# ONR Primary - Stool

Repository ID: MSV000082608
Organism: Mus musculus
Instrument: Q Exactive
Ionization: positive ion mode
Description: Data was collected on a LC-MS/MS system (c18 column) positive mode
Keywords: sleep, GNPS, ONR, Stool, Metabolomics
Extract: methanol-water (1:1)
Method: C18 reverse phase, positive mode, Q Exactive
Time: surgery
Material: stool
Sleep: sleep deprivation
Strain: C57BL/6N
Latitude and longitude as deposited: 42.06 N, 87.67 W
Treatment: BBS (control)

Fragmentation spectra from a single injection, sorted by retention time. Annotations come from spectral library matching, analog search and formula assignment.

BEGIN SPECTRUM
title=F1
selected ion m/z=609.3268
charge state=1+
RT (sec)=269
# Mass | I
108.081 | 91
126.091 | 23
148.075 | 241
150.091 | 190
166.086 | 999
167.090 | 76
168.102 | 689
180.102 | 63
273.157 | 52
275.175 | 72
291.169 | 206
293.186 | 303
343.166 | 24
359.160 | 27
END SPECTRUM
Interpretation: The ion is C33H45N4O7+.

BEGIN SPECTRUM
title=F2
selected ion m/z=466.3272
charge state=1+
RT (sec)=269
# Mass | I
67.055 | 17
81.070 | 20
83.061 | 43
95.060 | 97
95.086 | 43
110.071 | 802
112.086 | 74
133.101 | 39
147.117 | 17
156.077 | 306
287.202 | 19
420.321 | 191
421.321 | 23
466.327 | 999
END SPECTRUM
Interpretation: Fragments: 420.321 C24H42N3O3+, 156.077 C6H10N3O2+, 112.086 C5H10N3+, 110.071 C5H8N3+, 95.086 C7H11+, 95.060 C5H7N2+. The ion is C25H44N3O5+.

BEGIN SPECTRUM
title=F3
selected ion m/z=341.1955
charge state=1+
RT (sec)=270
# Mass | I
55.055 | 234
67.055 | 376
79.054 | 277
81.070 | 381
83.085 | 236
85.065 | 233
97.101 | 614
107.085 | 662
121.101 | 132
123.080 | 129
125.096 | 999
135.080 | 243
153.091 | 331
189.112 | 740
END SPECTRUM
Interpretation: The ion is C18H29O6+.

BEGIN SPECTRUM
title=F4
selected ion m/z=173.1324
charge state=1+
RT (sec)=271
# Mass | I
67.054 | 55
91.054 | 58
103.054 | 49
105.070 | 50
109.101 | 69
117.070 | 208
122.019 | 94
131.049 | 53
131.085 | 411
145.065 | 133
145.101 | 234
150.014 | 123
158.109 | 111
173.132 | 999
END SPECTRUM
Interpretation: The ion is C13H17+.

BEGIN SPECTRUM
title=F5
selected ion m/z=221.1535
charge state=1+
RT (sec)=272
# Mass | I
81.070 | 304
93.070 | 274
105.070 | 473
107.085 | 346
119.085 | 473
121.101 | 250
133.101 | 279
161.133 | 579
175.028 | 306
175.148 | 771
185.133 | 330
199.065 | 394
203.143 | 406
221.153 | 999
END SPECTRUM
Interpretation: The ion is C14H21O2+.

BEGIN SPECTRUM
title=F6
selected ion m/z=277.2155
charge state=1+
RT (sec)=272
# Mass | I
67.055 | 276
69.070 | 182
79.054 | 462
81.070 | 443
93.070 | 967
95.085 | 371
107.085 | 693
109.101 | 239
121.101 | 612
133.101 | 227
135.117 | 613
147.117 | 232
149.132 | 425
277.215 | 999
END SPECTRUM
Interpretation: Main product ions: 135.117 C10H15+, 107.085 C8H11+, 93.070 C7H9+. C18H30O3, seen as [M+H-H2O]+: FA 18:3;O.

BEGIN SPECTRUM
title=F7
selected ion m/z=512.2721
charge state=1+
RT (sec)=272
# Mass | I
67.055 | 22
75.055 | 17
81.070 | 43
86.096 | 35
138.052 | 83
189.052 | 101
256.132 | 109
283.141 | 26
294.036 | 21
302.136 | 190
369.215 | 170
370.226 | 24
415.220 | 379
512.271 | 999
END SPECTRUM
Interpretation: Fragments: 415.220 C21H32N2NaO5+, 369.215 C20H30N2NaO3+, 302.136 C15H21NNaO4+. C26H39N3NaO6+; most likely C26H39N3O6 as [M+Na]+. No structure assigned.

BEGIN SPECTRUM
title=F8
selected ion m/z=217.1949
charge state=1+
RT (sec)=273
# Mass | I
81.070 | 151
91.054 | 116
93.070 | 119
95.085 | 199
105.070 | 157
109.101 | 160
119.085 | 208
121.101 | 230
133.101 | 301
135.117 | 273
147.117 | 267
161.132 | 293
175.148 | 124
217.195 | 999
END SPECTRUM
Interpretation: The ion is C16H25+.

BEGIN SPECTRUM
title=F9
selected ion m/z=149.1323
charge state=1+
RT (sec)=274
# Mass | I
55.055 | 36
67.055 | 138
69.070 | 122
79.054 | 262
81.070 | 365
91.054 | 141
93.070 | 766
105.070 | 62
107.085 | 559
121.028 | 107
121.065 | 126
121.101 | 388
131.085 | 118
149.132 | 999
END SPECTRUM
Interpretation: The ion is C11H17+.

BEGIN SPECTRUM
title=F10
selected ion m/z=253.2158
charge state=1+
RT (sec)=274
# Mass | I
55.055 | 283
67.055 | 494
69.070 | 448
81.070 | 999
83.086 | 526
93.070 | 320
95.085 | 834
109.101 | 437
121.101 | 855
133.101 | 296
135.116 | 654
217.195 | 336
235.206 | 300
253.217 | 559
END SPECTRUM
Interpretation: Peaks explained: 121.101 C9H13+, 81.070 C6H9+. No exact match. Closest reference: FA 18:2;O ([M+H]+ 297.2424), shifted by -44.0262 (-C2H4O). (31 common, 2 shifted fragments) Formula C16H28O2, [M+H]+. The link is tentative.

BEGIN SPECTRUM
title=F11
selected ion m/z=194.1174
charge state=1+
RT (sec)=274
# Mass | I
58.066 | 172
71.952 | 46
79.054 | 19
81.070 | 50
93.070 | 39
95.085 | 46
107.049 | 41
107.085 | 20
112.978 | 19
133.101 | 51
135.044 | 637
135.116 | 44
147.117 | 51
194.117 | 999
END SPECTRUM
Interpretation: Assigned ions: 135.044 C8H7O2+, 133.101 C10H13+, 81.070 C6H9+, 58.066 C3H8N+. The ion is C11H16NO2+.
Ranked candidates for C11H16NO2 [M]+: 0.30 (4-carboxyphenyl)methyl-trimethylazanium, C[N+](C)(C)Cc1ccc(C(=O)O)cc1; 0.70 none of these

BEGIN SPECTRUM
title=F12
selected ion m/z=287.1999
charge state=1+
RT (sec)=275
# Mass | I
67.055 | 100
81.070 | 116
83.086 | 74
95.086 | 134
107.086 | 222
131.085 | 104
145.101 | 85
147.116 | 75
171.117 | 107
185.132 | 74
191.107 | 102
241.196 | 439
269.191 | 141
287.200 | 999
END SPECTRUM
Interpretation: Main product ions: 241.196 C18H25+, 107.086 C8H11+, 95.086 C7H11+, 81.070 C6H9+. The ion is C19H27O2+.

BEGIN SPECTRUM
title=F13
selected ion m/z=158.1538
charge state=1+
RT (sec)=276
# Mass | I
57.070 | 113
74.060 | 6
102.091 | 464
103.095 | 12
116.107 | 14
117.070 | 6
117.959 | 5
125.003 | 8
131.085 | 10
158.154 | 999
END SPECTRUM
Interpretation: C9H20NO+; most likely C9H19NO as [M+H]+. No structure assigned.

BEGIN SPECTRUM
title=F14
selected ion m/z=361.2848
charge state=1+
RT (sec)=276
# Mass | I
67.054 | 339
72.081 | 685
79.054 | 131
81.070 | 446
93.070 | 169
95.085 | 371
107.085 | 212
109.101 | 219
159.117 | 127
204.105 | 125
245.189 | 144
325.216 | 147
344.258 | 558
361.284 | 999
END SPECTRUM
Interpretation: Ion formula probably C22H37N2O2+.

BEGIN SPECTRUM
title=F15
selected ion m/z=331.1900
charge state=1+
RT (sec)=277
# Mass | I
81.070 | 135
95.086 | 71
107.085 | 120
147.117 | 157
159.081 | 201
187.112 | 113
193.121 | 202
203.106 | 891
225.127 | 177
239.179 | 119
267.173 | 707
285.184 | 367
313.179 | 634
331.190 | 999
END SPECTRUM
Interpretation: The ion is C20H27O4+.

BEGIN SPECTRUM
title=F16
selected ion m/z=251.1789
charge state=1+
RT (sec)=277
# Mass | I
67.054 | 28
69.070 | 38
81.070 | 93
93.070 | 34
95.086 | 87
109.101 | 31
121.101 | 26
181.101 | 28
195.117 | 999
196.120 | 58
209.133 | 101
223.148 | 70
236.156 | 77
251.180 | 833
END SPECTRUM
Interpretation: Assigned ions: 209.133 C16H17+, 195.117 C15H15+, 81.070 C6H9+. The ion is C19H23+.

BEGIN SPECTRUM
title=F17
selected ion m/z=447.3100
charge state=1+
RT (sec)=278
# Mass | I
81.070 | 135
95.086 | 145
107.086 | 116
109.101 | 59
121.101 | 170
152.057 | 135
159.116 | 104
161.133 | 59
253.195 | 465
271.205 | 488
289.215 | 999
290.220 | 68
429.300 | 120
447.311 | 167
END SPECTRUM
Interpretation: Fragment formulas: 289.215 C19H29O2+, 271.205 C19H27O+, 253.195 C19H25+. The ion is C27H43O5+.

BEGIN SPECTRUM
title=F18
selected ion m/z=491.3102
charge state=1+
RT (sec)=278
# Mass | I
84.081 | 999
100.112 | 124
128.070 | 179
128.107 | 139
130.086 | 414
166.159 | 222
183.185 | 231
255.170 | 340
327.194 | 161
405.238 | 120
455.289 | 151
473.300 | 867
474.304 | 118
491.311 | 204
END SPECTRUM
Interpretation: Assigned ions: 473.300 C27H41N2O5+, 130.086 C6H12NO2+, 84.081 C5H10N+. Ion formula probably C27H43N2O6+.

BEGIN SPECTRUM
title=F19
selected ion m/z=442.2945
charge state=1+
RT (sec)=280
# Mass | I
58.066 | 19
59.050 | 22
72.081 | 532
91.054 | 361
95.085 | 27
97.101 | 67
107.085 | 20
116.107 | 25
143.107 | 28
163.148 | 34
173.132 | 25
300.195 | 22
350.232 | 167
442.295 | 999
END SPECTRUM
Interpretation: Ion formula probably C27H40NO4+.
Ranked candidates for C27H40NO4 [M]+: 0.12 CC(C)(CC(C)(C)c1ccc(OCCOCC[N+](C)(C)Cc2ccccc2)cc1)C(=O)O (in silico); 0.88 none of these

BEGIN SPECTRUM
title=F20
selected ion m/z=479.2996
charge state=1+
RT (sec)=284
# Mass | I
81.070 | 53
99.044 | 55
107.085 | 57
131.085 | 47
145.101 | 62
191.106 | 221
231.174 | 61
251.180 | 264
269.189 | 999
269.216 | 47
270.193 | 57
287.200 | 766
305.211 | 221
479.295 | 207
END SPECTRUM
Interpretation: C27H43O7+; most likely C27H42O7 as [M+H]+. No structure assigned.

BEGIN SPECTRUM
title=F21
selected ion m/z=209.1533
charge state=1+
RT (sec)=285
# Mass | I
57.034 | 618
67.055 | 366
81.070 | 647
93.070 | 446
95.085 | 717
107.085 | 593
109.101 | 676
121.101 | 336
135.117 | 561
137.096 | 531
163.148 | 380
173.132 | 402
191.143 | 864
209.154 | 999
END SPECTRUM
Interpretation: Fragments: 191.143 C13H19O+, 109.101 C8H13+, 107.085 C8H11+, 95.085 C7H11+, 81.070 C6H9+, 57.034 C3H5O+. The ion is C13H21O2+.

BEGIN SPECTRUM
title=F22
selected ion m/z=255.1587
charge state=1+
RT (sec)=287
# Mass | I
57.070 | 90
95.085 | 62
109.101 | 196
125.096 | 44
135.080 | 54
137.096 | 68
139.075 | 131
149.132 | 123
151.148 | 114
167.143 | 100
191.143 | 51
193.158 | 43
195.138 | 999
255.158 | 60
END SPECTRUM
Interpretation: The ion is C14H23O4+.

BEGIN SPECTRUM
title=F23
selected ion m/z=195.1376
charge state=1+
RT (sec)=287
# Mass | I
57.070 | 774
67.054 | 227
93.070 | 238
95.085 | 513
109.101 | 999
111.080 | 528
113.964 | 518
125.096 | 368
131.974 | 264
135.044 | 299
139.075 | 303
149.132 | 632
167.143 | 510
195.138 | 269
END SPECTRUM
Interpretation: Main product ions: 149.132 C11H17+, 109.101 C8H13+, 57.070 C4H9+. The ion is C12H19O2+.

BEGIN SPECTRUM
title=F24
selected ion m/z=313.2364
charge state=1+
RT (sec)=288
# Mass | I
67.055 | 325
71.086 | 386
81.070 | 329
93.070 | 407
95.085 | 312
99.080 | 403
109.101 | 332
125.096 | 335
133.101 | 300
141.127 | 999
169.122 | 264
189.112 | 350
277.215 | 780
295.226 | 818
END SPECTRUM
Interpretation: The ion is C18H33O4+.

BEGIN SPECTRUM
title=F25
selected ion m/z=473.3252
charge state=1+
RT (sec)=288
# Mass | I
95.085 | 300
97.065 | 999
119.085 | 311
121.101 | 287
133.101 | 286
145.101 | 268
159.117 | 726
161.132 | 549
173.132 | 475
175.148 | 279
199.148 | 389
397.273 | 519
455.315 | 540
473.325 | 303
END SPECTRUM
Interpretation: Fragment formulas: 455.315 C29H43O4+, 199.148 C15H19+, 173.132 C13H17+, 161.132 C12H17+, 159.117 C12H15+, 97.065 C6H9O+. Level 3: related to the [M+H-H2O]+ ion of Asiatic Acid, CC1CCC2(C(=O)O)CCC3(C)C(=CCC4C5(C)CC(O)C(O)C(C)(CO)C5CCC43C)C2C1C, with +O -CH2 (+1.9793 Da). (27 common, 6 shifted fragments) Ion formula C29H45O5+. The scaffold is a hypothesis.

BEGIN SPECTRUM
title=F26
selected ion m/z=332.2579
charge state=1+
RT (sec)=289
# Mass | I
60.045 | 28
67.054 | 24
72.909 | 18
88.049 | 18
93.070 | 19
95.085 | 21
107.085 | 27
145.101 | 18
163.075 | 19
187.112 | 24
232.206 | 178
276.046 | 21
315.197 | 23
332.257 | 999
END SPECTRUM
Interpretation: The ion is C21H34NO2+.
Ranked candidates for C21H33NO2 [M+H]+: 0.07 CC=C(C)C(=O)OC1CC2CC(C)CC34C2CCCN3CCCC14 (in silico); 0.03 CC(C)(C)OC(=O)N1CC2C3CCCC3=CCC2C2CCCCC21; 0.90 none of these

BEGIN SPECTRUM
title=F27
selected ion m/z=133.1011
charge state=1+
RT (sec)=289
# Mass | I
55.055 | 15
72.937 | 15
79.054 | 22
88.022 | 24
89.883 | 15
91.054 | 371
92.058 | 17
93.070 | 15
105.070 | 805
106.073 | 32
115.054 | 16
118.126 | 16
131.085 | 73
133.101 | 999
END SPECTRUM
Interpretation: The ion is C10H13+.

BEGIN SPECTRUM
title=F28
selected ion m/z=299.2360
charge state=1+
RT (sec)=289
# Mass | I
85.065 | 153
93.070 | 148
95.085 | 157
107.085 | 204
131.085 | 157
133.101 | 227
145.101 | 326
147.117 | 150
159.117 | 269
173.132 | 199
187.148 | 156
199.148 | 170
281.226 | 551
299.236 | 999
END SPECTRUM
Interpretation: The ion is C21H31O+. Class: Steroids and steroid derivatives.
Ranked candidates for C21H32O2 [M+H-H2O]+: 0.22 5beta-pregnan-3,20-dione, CC(=O)C1CCC2C3CCC4CC(=O)CCC4(C)C3CCC12C; 0.07 CC(=O)C1CCC2C3CC=C4CCCCC4(C)C3C(O)CC12C; 0.03 CC(=O)C1CCC2C3CCC4CC=CCC4(C)C3CC(O)C12C (in silico); 0.68 none of these

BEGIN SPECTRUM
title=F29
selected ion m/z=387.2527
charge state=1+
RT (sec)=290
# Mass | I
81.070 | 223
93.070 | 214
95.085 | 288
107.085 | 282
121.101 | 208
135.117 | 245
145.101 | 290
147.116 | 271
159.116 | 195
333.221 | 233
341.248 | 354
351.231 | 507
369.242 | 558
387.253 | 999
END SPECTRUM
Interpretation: The ion is C24H35O4+.

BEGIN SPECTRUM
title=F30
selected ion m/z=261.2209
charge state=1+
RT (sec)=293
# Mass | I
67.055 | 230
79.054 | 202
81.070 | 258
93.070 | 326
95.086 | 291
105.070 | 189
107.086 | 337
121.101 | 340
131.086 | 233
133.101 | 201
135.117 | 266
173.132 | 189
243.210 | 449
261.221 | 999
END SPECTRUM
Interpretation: The ion is C18H29O+.

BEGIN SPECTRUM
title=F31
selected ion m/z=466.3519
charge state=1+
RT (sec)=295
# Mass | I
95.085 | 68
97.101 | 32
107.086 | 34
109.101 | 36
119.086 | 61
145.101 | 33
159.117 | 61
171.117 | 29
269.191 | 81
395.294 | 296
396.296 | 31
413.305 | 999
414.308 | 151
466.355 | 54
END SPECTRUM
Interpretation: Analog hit: trihydroxycholestanoic acid | CC(CCCC(C)C1CCC2C3C(O)CC4CC(O)CCC4(C)C3CC(O)C12C)C(=O)O | [M+NH4]+ | delta -2.0157 | -H2. 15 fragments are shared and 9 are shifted. So [M+NH4]+ of C27H44O5. Treat the relationship as a lead only.

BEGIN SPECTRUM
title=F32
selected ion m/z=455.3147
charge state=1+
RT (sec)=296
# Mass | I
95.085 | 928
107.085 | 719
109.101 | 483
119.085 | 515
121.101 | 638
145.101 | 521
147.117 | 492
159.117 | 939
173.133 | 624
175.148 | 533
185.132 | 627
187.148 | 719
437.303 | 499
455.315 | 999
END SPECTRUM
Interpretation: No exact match. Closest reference: Asiatic Acid, CC1CCC2(C(=O)O)CCC3(C)C(=CCC4C5(C)CC(O)C(O)C(C)(CO)C5CCC43C)C2C1C ([M+H-H2O]+ 471.3469), shifted by -16.0313 (-CH4). 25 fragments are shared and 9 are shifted. Ion formula C29H43O4+. The formula is firmer than the structure.

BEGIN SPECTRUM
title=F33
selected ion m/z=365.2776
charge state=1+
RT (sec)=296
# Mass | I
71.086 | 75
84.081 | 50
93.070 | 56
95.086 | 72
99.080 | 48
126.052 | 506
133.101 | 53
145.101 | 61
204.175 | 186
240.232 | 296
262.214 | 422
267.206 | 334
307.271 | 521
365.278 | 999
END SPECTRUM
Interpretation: The ion is C19H38N2NaO3+. Another ion of the same compound would help confirm this.
